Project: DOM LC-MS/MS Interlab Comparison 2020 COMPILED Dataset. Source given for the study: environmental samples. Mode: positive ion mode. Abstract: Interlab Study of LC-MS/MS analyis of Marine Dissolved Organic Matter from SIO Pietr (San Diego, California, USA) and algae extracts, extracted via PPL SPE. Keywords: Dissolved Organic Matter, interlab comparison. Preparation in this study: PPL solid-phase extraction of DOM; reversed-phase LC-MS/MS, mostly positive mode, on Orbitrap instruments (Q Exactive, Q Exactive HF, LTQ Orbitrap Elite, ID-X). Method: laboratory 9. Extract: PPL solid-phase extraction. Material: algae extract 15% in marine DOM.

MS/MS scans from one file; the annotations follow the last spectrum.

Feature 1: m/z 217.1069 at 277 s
97.065 -- 25 <C6H9O+>
111.044 -- 21 <C6H7O2+>
125.060 -- 100 <C7H9O2+ loss of C3H8O3>
143.070 -- 9 <C7H11O3+ loss of C3H6O2>
143.085 -- 3
153.055 -- 96 <C8H9O3+ loss of C2H8O2>
157.086 -- 28 <C8H13O3+ loss of C2H4O2>
157.101 -- 6
161.096 -- 3
171.065 -- 4 <C8H11O4+ loss of C2H6O>
171.117 -- 4
185.081 -- 14 <C9H13O4+ loss of CH4O>
189.091 -- 4
Feature 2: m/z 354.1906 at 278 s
80.050 -- 12 <C5H6N+>
88.040 -- 30 <C3H6NO2+>
95.086 -- 20 <C7H11+>
102.055 -- 5 <C4H8NO2+>
119.086 -- 4 <C9H11+>
133.101 -- 3 <C10H13+>
140.071 -- 7 <C7H10NO2+>
155.107 -- 6 <C9H15O2+>
157.101 -- 4 <C12H13+>
161.096 -- 5 <C11H13O+>
166.086 -- 7 <C9H12NO2+>
174.128 -- 3 <C12H16N+>
175.112 -- 8 <C12H15O+>
177.091 -- 3 <C11H13O2+>
202.122 -- 13 <C13H16NO+>
203.106 -- 9 <C13H15O2+>
205.122 -- 6 <C13H17O2+>
206.117 -- 3 <C12H16NO2+>
207.138 -- 5 <C13H19O2+>
226.107 -- 3 <C11H16NO4+>
230.117 -- 6
233.117 -- 3 <C14H17O3+>
234.149 -- 11 <C14H20NO2+>
235.133 -- 3 <C14H19O3+>
262.143 -- 14 <C15H20NO3+ loss of C3H8O3>
294.170 -- 58 <C16H24NO4+ loss of C2H4O2>
322.165 -- 7
354.191 -- 100 <precursor>
Feature 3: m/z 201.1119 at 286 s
81.070 -- 11 <C6H9+>
95.086 -- 22 <C7H11+>
105.070 -- 9 <C8H9+ loss of C2H8O4>
107.086 -- 3
109.065 -- 8 <C7H9O+ loss of C3H8O3>
123.081 -- 100 <C8H11O+ loss of C2H6O3>
133.065 -- 5 <C9H9O+ loss of CH8O3>
141.091 -- 19 <C8H13O2+ loss of C2H4O2>
151.075 -- 59 <C9H11O2+ loss of CH6O2>
155.107 -- 24 <C9H15O2+ loss of CH2O2>
165.091 -- 7 <C10H13O2+ loss of 2 H2O>
169.086 -- 17 <C9H13O3+ loss of CH4O>
173.096 -- 5
183.101 -- 52 <C10H15O3+ loss of H2O>
Feature 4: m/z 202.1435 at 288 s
55.055 -- 4
67.055 -- 3
83.086 -- 8 <C6H11+>
93.070 -- 3
97.102 -- 25 <C7H13+>
107.086 -- 21 <C8H11+ loss of C2H9NO3>
124.112 -- 6 <C8H14N+ loss of C2H6O3>
125.096 -- 42 <C8H13O+ loss of C2H7NO2>
135.080 -- 21 <C9H11O+ loss of CH9NO2>
142.123 -- 13 <C8H16NO+ loss of C2H4O2>
152.107 -- 9 <C9H14NO+ loss of CH6O2>
153.091 -- 19 <C9H13O2+ loss of CH7NO>
170.117 -- 100 <C9H16NO2+ loss of CH4O>
Feature 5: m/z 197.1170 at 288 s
71.050 -- 7
79.055 -- 9 <C6H7+>
81.070 -- 9 <C6H9+>
85.029 -- 10
91.055 -- 6 <C7H7+>
93.070 -- 10 <C7H9+>
95.050 -- 7 <C6H7O+>
95.086 -- 15 <C7H11+>
105.070 -- 7 <C8H9+ loss of C3H8O3>
107.086 -- 7 <C8H11+ loss of C3H6O3>
109.065 -- 14 <C7H9O+ loss of C4H8O2>
109.101 -- 12 <C8H13+ loss of C3H4O3>
119.086 -- 23 <C9H11+ loss of C2H6O3>
121.065 -- 87 <C8H9O+ loss of C3H8O2>
123.044 -- 7 <C7H7O2+ loss of C4H10O>
123.081 -- 56 <C8H11O+ loss of C3H6O2>
133.101 -- 10 <C10H13+ loss of CH2O2 + H2O>
137.060 -- 16 <C8H9O2+ loss of C3H8O>
137.096 -- 100 <C9H13O+ loss of C2H4O2>
147.080 -- 10 <C10H11O+ loss of CH6O2>
151.075 -- 6 <C9H11O2+ loss of C2H6O>
151.112 -- 10 <C10H15O+ loss of CH2O2>
155.107 -- 8
161.096 -- 6 <C11H13O+ loss of 2 H2O>
165.055 -- 6
165.091 -- 99 <C10H13O2+ loss of CH4O>
179.106 -- 26 <C11H15O2+ loss of H2O>
197.117 -- 31 <precursor>
Feature 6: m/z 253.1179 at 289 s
133.076 -- 1 <C8H9N2+>
145.076 -- 1
147.055 -- 1 <C8H7N2O+>
147.080 -- 1 <C10H11O+>
151.075 -- 1
161.071 -- 17 <C9H9N2O+ loss of C3H8O3>
165.091 -- 1
175.075 -- 1 <C11H11O2+ loss of CH6N2O2>
179.070 -- 1 <C10H11O3+ loss of C2H6N2O>
189.066 -- 4 <C10H9N2O2+ loss of C2H8O2>
193.086 -- 2 <C11H13O3+ loss of CH4N2O>
193.097 -- 8 <C10H13N2O2+ loss of C2H4O2>
194.105 -- 6 <C10H14N2O2+•>
203.070 -- 1
207.101 -- 1
221.092 -- 14 <C11H13N2O3+ loss of CH4O>
235.096 -- 1
235.133 -- 1
253.118 -- 100 <precursor>
Feature 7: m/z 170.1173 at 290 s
55.019 -- 5 <C3H3O+>
55.055 -- 28 <C4H7+>
57.071 -- 10 <C4H9+>
67.055 -- 22 <C5H7+>
69.034 -- 8 <C4H5O+>
69.071 -- 5 <C5H9+>
79.055 -- 30 <C6H7+ loss of C3H9NO2>
81.070 -- 12 <C6H9+ loss of C3H7NO2>
83.086 -- 62 <C6H11+ loss of C3H5NO2>
86.061 -- 11 <C4H8NO+ loss of C5H8O>
93.070 -- 17 <C7H9+ loss of C2H7NO2>
97.102 -- 98 <C7H13+ loss of C2H3NO2>
100.076 -- 7 <C5H10NO+ loss of C4H6O>
100.112 -- 11 <C6H14N+ loss of C3H2O2>
107.086 -- 86 <C8H11+ loss of CH5NO2>
109.101 -- 10 <C8H13+ loss of CH3NO2>
111.081 -- 5 <C7H11O+ loss of C2H5NO>
117.070 -- 4
124.112 -- 46 <C8H14N+ loss of CH2O2>
125.096 -- 100 <C8H13O+ loss of CH3NO>
135.080 -- 44 <C9H11O+ loss of H2O + NH3>
142.123 -- 40 <C8H16NO+ loss of CO>
152.107 -- 14 <C9H14NO+ loss of H2O>
153.091 -- 20 <C9H13O2+ loss of NH3>
170.117 -- 78 <precursor>
Feature 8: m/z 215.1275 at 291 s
79.055 -- 8 <C6H7+>
81.070 -- 4
95.086 -- 9 <C7H11+>
99.044 -- 19 <C5H7O2+>
105.070 -- 13 <C8H9+>
109.101 -- 4
119.086 -- 10 <C9H11+ loss of C2H8O4>
121.065 -- 4 <C8H9O+ loss of C3H10O3>
123.081 -- 61 <C8H11O+ loss of C3H8O3>
133.065 -- 6 <C9H9O+ loss of C2H10O3>
133.101 -- 10 <C10H13+ loss of CH6O4>
137.060 -- 3
137.096 -- 31 <C9H13O+ loss of C2H6O3>
151.075 -- 100 <C9H11O2+ loss of C2H8O2>
151.112 -- 10 <C10H15O+ loss of CH2O2 + H2O>
155.070 -- 5 <C8H11O3+ loss of C3H8O>
155.106 -- 4
159.080 -- 3
159.117 -- 4
165.091 -- 43 <C10H13O2+ loss of CH6O2>
169.101 -- 4
173.096 -- 4
179.106 -- 9 <C11H15O2+ loss of 2 H2O>
183.101 -- 14 <C10H15O3+ loss of CH4O>
187.075 -- 5
187.112 -- 6
197.117 -- 6 <C11H17O3+ loss of H2O>
215.128 -- 4 <precursor>
Feature 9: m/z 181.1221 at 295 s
55.019 -- 5 <C3H3O+>
71.050 -- 4 <C4H7O+>
79.055 -- 8 <C6H7+>
81.070 -- 5 <C6H9+>
93.070 -- 26 <C7H9+ loss of C4H8O2>
95.050 -- 5 <C6H7O+ loss of C5H10O>
95.086 -- 9 <C7H11+ loss of C4H6O2>
97.065 -- 6 <C6H9O+ loss of C5H8O>
105.070 -- 7 <C8H9+ loss of C3H8O2>
107.086 -- 24 <C8H11+ loss of C3H6O2>
109.065 -- 14 <C7H9O+ loss of C4H8O>
111.081 -- 6 <C7H11O+ loss of C4H6O>
119.086 -- 13 <C9H11+ loss of C2H6O2>
121.065 -- 17 <C8H9O+ loss of C3H8O>
121.101 -- 100 <C9H13+ loss of C2H4O2>
123.081 -- 82 <C8H11O+ loss of C3H6O>
125.096 -- 14 <C8H13O+ loss of C3H4O>
135.080 -- 11 <C9H11O+ loss of C2H6O>
135.117 -- 24 <C10H15+ loss of CH2O2>
139.075 -- 8 <C8H11O2+ loss of C3H6>
139.112 -- 8 <C9H15O+ loss of C2H2O>
145.101 -- 11 <C11H13+ loss of 2 H2O>
149.060 -- 5
153.091 -- 12 <C9H13O2+ loss of C2H4>
163.039 -- 6
163.075 -- 6
163.112 -- 51 <C11H15O+ loss of H2O>
181.122 -- 51 <precursor>
Feature 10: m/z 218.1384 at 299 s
95.086 -- 3
105.070 -- 5 <C8H9+>
123.081 -- 32 <C8H11O+ loss of C2H9NO3>
141.091 -- 4
151.075 -- 100 <C9H11O2+ loss of CH9NO2>
169.086 -- 6 <C9H13O3+ loss of CH7NO>
183.101 -- 37 <C10H15O3+ loss of H2O + NH3>
187.096 -- 8 <C9H15O4+ loss of CH5N>
201.112 -- 19 <C10H17O4+ loss of NH3>
Feature 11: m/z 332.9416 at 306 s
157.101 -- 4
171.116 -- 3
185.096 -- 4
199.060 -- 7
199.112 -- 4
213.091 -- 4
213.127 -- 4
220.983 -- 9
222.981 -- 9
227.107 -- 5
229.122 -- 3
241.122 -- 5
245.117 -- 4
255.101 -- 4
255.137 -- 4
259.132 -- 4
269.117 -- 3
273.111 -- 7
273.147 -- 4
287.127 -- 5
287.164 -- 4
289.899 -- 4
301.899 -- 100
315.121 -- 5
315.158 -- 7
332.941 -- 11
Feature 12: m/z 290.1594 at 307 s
69.071 -- 61 <C5H9+>
98.060 -- 5
101.060 -- 17 <C5H9O2+>
130.086 -- 55
149.060 -- 20 <C9H9O2+>
163.075 -- 5 <C10H11O2+>
167.070 -- 13
181.086 -- 19 <C10H13O3+>
186.149 -- 52 <C10H20NO2+>
191.070 -- 7 <C11H11O3+ loss of C2H13NO3>
198.149 -- 4 <C11H20NO2+ loss of C2H4O4>
205.086 -- 4
209.081 -- 17 <C11H13O4+ loss of C2H11NO2>
220.110 -- 3
222.125 -- 61
223.096 -- 100 <C12H15O4+ loss of CH9NO2>
241.107 -- 5 <C12H17O5+ loss of CH7NO>
254.211 -- 19
255.122 -- 9 <C13H19O5+ loss of H2O + NH3>
258.112 -- 6
Feature 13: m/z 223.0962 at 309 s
107.049 -- 6 <C7H7O+>
107.086 -- 4
117.070 -- 3
121.065 -- 14 <C8H9O+>
135.080 -- 17 <C9H11O+ loss of C3H4O3>
145.065 -- 5 <C10H9O+ loss of C2H6O3>
149.060 -- 100 <C9H9O2+ loss of C3H6O2>
149.096 -- 4
163.075 -- 31 <C10H11O2+ loss of C2H4O2>
163.112 -- 6
177.091 -- 4 <C11H13O2+ loss of CH2O2>
177.127 -- 4
181.086 -- 9 <C10H13O3+ loss of C2H2O>
191.034 -- 3
191.070 -- 12 <C11H11O3+ loss of CH4O>
205.086 -- 6 <C12H13O3+ loss of H2O>
205.122 -- 6
223.096 -- 29 <precursor>
Feature 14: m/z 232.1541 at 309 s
69.070 -- 5 <C5H9+>
95.086 -- 5 <C7H11+>
97.065 -- 12 <C6H9O+>
101.096 -- 13 <C6H13O+>
113.096 -- 7 <C7H13O+>
129.091 -- 100 <C7H13O2+>
155.107 -- 55 <C9H15O2+ loss of C2H7NO2>
157.086 -- 33 <C8H13O3+ loss of C3H9NO>
172.076 -- 3
197.117 -- 5 <C11H17O3+ loss of H2O + NH3>
215.128 -- 37 <C11H19O4+ loss of NH3>
Feature 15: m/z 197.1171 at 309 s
55.019 -- 5 <C3H3O+>
57.034 -- 13 <C3H5O+>
59.050 -- 5
67.055 -- 12 <C5H7+>
81.070 -- 11 <C6H9+>
83.050 -- 6 <C5H7O+>
91.055 -- 17 <C7H7+>
93.070 -- 11 <C7H9+>
95.050 -- 8 <C6H7O+>
95.086 -- 12 <C7H11+>
105.070 -- 14 <C8H9+ loss of C3H8O3>
107.086 -- 13 <C8H11+ loss of C3H6O3>
109.065 -- 23 <C7H9O+ loss of C4H8O2>
109.101 -- 25 <C8H13+ loss of C3H4O3>
119.086 -- 17 <C9H11+ loss of C2H6O3>
123.044 -- 6 <C7H7O2+ loss of C4H10O>
123.081 -- 64 <C8H11O+ loss of C3H6O2>
123.117 -- 5 <C9H15+ loss of C2H2O3>
133.101 -- 43 <C10H13+ loss of CH2O2 + H2O>
137.060 -- 14 <C8H9O2+ loss of C3H8O>
137.096 -- 48 <C9H13O+ loss of C2H4O2>
147.080 -- 18 <C10H11O+ loss of CH6O2>
151.112 -- 23 <C10H15O+ loss of CH2O2>
161.096 -- 14 <C11H13O+ loss of 2 H2O>
165.055 -- 6
165.091 -- 100 <C10H13O2+ loss of CH4O>
179.106 -- 20 <C11H15O2+ loss of H2O>
197.117 -- 25 <precursor>
Feature 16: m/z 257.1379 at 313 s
83.050 -- 17 <C5H7O+>
99.044 -- 6 <C5H7O2+>
107.086 -- 7 <C8H11+>
109.065 -- 11 <C7H9O+>
111.044 -- 9 <C6H7O2+>
119.086 -- 18 <C9H11+>
123.081 -- 8 <C8H11O+>
133.101 -- 14 <C10H13+>
137.096 -- 9 <C9H13O+>
141.055 -- 18 <C7H9O3+>
147.080 -- 10 <C10H11O+>
151.075 -- 6 <C9H11O2+>
151.112 -- 6 <C10H15O+>
161.096 -- 43 <C11H13O+ loss of C2H8O4>
165.055 -- 6
165.091 -- 17 <C10H13O2+ loss of C3H8O3>
168.089 -- 8
179.107 -- 100 <C11H15O2+ loss of C2H6O3>
189.091 -- 23 <C12H13O2+ loss of CH8O3>
193.086 -- 7 <C11H13O3+ loss of C2H8O2>
197.096 -- 8
197.117 -- 27 <C11H17O3+ loss of C2H4O2>
197.131 -- 7
207.101 -- 47 <C12H15O3+ loss of CH6O2>
221.117 -- 7 <C13H17O3+ loss of 2 H2O>
225.112 -- 35 <C12H17O4+ loss of CH4O>
239.127 -- 9 <C13H19O4+ loss of H2O>
257.138 -- 9 <precursor>
Feature 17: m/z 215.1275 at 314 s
81.070 -- 16 <C6H9+>
95.086 -- 35 <C7H11+>
97.065 -- 23 <C6H9O+>
109.065 -- 16 <C7H9O+>
109.101 -- 30 <C8H13+>
111.044 -- 16 <C6H7O2+>
113.096 -- 19 <C7H13O+>
119.086 -- 18 <C9H11+ loss of C2H8O4>
123.081 -- 35 <C8H11O+ loss of C3H8O3>
129.091 -- 60 <C7H13O2+ loss of C4H6O2>
133.101 -- 62 <C10H13+ loss of CH6O4>
137.096 -- 23 <C9H13O+ loss of C2H6O3>
151.075 -- 21 <C9H11O2+ loss of C2H8O2>
151.112 -- 45 <C10H15O+ loss of CH2O2 + H2O>
155.070 -- 19 <C8H11O3+ loss of C3H8O>
155.085 -- 15
155.107 -- 49 <C9H15O2+ loss of C2H4O2>
159.080 -- 16
161.096 -- 15 <C11H13O+ loss of 3 H2O>
165.091 -- 30 <C10H13O2+ loss of CH6O2>
169.101 -- 18
173.096 -- 19
179.107 -- 15 <C11H15O2+ loss of 2 H2O>
183.101 -- 29 <C10H15O3+ loss of CH4O>
187.075 -- 26
187.112 -- 33
197.117 -- 21 <C11H17O3+ loss of H2O>
215.128 -- 100 <precursor>
Feature 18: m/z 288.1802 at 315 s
69.071 -- 8 <C5H9+>
95.050 -- 15 <C6H7O+>
96.081 -- 28 <C6H10N+>
97.065 -- 4
99.044 -- 6 <C5H7O2+>
111.044 -- 10 <C6H7O2+>
114.092 -- 100 <C6H12NO+>
115.076 -- 5 <C6H11O2+>
129.055 -- 3
129.091 -- 21 <C7H13O2+>
143.070 -- 4 <C7H11O3+>
146.117 -- 12 <C7H16NO2+>
161.081 -- 3
163.075 -- 5
178.123 -- 6 <C11H16NO+>
180.138 -- 3
193.122 -- 4
206.117 -- 22 <C12H16NO2+ loss of C2H10O3>
221.117 -- 22 <C13H17O3+ loss of CH9NO2>
224.128 -- 44 <C12H18NO3+ loss of C2H8O2>
228.159 -- 18 <C12H22NO3+ loss of C2H4O2>
253.143 -- 6 <C14H21O4+ loss of H2O + NH3>
256.154 -- 47 <C13H22NO4+ loss of CH4O>
288.180 -- 22 <precursor>
Feature 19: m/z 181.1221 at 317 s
57.034 -- 23 <C3H5O+>
79.055 -- 18 <C6H7+>
81.070 -- 9 <C6H9+>
93.070 -- 44 <C7H9+ loss of C4H8O2>
95.050 -- 8 <C6H7O+ loss of C5H10O>
95.086 -- 12 <C7H11+ loss of C4H6O2>
97.065 -- 21 <C6H9O+ loss of C5H8O>
105.070 -- 15 <C8H9+ loss of C3H8O2>
107.049 -- 8 <C7H7O+ loss of C4H10O>
107.086 -- 44 <C8H11+ loss of C3H6O2>
109.065 -- 26 <C7H9O+ loss of C4H8O>
111.044 -- 22 <C6H7O2+ loss of C5H10>
119.086 -- 25 <C9H11+ loss of C2H6O2>
121.065 -- 41 <C8H9O+ loss of C3H8O>
121.101 -- 99 <C9H13+ loss of C2H4O2>
123.081 -- 46 <C8H11O+ loss of C3H6O>
125.060 -- 11 <C7H9O2+ loss of C4H8>
125.096 -- 8 <C8H13O+ loss of C3H4O>
135.080 -- 24 <C9H11O+ loss of C2H6O>
135.117 -- 27 <C10H15+ loss of CH2O2>
139.075 -- 15 <C8H11O2+ loss of C3H6>
139.112 -- 20 <C9H15O+ loss of C2H2O>
145.101 -- 27 <C11H13+ loss of 2 H2O>
149.060 -- 14
153.091 -- 14 <C9H13O2+ loss of C2H4>
163.075 -- 11
163.112 -- 64 <C11H15O+ loss of H2O>
181.122 -- 100 <precursor>
Feature 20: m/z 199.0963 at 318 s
93.070 -- 4 <C7H9+>
97.065 -- 8 <C6H9O+>
107.086 -- 4
111.081 -- 3
121.065 -- 3
121.101 -- 10 <C9H13+ loss of CH2O4>
125.060 -- 13 <C7H9O2+ loss of C3H6O2>
135.117 -- 4
139.075 -- 64 <C8H11O2+ loss of C2H4O2>
139.112 -- 3
163.112 -- 6
167.070 -- 100 <C9H11O3+ loss of CH4O>
181.122 -- 15
199.096 -- 3 <precursor>
Feature 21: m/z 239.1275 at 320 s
83.050 -- 14 <C5H7O+>
85.029 -- 77 <C4H5O2+>
95.086 -- 32 <C7H11+>
97.065 -- 34 <C6H9O+>
107.086 -- 33 <C8H11+>
109.065 -- 16 <C7H9O+>
109.101 -- 14 <C8H13+>
111.044 -- 17 <C6H7O2+>
113.096 -- 14 <C7H13O+>
121.065 -- 23 <C8H9O+>
123.081 -- 16 <C8H11O+>
125.096 -- 100 <C8H13O+>
133.101 -- 16 <C10H13+>
137.096 -- 82 <C9H13O+>
139.075 -- 33 <C8H11O2+>
151.112 -- 14 <C10H15O+ loss of C3H4O3>
153.091 -- 21 <C9H13O2+ loss of C4H6O2>
155.107 -- 19 <C9H15O2+ loss of C4H4O2>
161.096 -- 39 <C11H13O+ loss of C2H6O3>
163.075 -- 34 <C10H11O2+ loss of C3H8O2>
179.070 -- 20 <C10H11O3+ loss of C3H8O>
179.106 -- 77 <C11H15O2+ loss of C2H4O2>
181.086 -- 20 <C10H13O3+ loss of C3H6O>
193.122 -- 18 <C12H17O2+ loss of CH2O2>
197.117 -- 33 <C11H17O3+ loss of C2H2O>
203.106 -- 26 <C13H15O2+ loss of 2 H2O>
221.117 -- 76 <C13H17O3+ loss of H2O>
239.128 -- 89 <precursor>
Feature 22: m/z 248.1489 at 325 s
93.070 -- 8 <C7H9+>
111.081 -- 4 <C7H11O+>
121.065 -- 5 <C8H9O+>
139.075 -- 69 <C8H11O2+>
153.091 -- 4 <C9H13O2+ loss of C2H9NO3>
167.070 -- 100 <C9H11O3+ loss of C2H11NO2>
171.101 -- 8 <C9H15O3+ loss of C2H7NO2>
185.081 -- 4
188.071 -- 5
199.096 -- 47 <C10H15O4+ loss of CH7NO>
216.065 -- 4
231.122 -- 3

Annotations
1 (217.1069): Ion C10H17O5+, likely [M+H]+ of C10H16O5; structure open.
Structure candidates for C10H16O5 [M+H]+, most likely first: dimethyl 4-oxooctanedioate, COC(=O)CCCC(=O)CCC(=O)OC (0.06); dimethyl 3-acetylhexanedioate, COC(=O)CCC(CC(=O)OC)C(C)=O (0.04); not listed (0.90)
2 (354.1906): Ion C18H28NO6+, likely [M+H]+ of C18H27NO6; structure open.
Structure candidates for C18H27NO6 [M+H]+, most likely first: COC(=O)CC1C(C(C)=CC=CC(C)C(=O)OC)CNC1C(=O)OC (in silico) (0.14); not listed (0.86)
3 (201.1119): Ion C10H17O4+, likely [M+H]+ of C10H16O4; structure open.
4 (202.1435): Ion C10H20NO3+, likely [M+H]+ of C10H19NO3; structure open. Class: Fatty Acyls.
Structure candidates for C10H19NO3 [M+H]+, most likely first: methyl 9-amino-9-oxononanoate, COC(=O)CCCCCCCC(N)=O (0.42); 10-amino-10-oxodecanoic acid, NC(=O)CCCCCCCCC(=O)O (0.03); 8-amino-3,6-dimethyl-8-oxooctanoic acid, CC(CCC(C)CC(=O)O)CC(N)=O (0.03); not listed (0.52)
5 (197.1170): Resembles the [M+H]+ spectrum of Methyl jasmonate (CCC=CCC1C(=O)CCC1CC(=O)OC, m/z 225.1485); the precursor differs by -C2H4. (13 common, 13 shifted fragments) So [M+H]+ of C11H16O3. The scaffold is a hypothesis.
6 (253.1179): Ion C12H17N2O4+, likely [M+H]+ of C12H16N2O4; structure open.
7 (170.1173): The ion is C9H16NO2+. May be an in-source fragment.
8 (215.1275): Ion C11H19O4+, likely [M+H]+ of C11H18O4; structure open.
9 (181.1221): The ion is C11H17O2+.
10 (218.1384): The ion is C10H20NO4+.
11 (332.9416): Not annotated.
12 (290.1594): The ion is C13H24NO6+.
13 (223.0962): The ion is C12H15O4+.
14 (232.1541): The ion is C11H22NO4+.
15 (197.1171): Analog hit: Methyl jasmonate | CCC=CCC1C(=O)CCC1CC(=O)OC | [M+H]+ | delta -28.0313 | -C2H4. (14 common, 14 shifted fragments) Ion C11H17O3+, neutral C11H16O3. Treat the relationship as a lead only. Possibly an in-source product of 16.
16 (257.1379): Ion C13H21O5+, likely [M+H]+ of C13H20O5; structure open.
17 (215.1275): Ion C11H19O4+, likely [M+H]+ of C11H18O4; structure open.
18 (288.1802): Ion C14H26NO5+, likely [M+H]+ of C14H25NO5; structure open.
Structure candidates for C14H25NO5 [M+H]+, most likely first: COC(=O)CCCCCNC(=O)CCCCCC(=O)O (in silico) (0.10); COC(=O)CCCCCNC(=O)CCCCC(=O)OC (in silico) (0.05); not listed (0.85)
19 (181.1221): The ion is C11H17O2+.
20 (199.0963): Ion C10H15O4+, likely [M+H]+ of C10H14O4; structure open.
21 (239.1275): Ion C13H19O4+, likely [M+H]+ of C13H18O4; structure open.
22 (248.1489): Ion C11H22NO5+, likely [M+NH4]+ of C11H18O5; structure open. Class: Keto acids and derivatives.
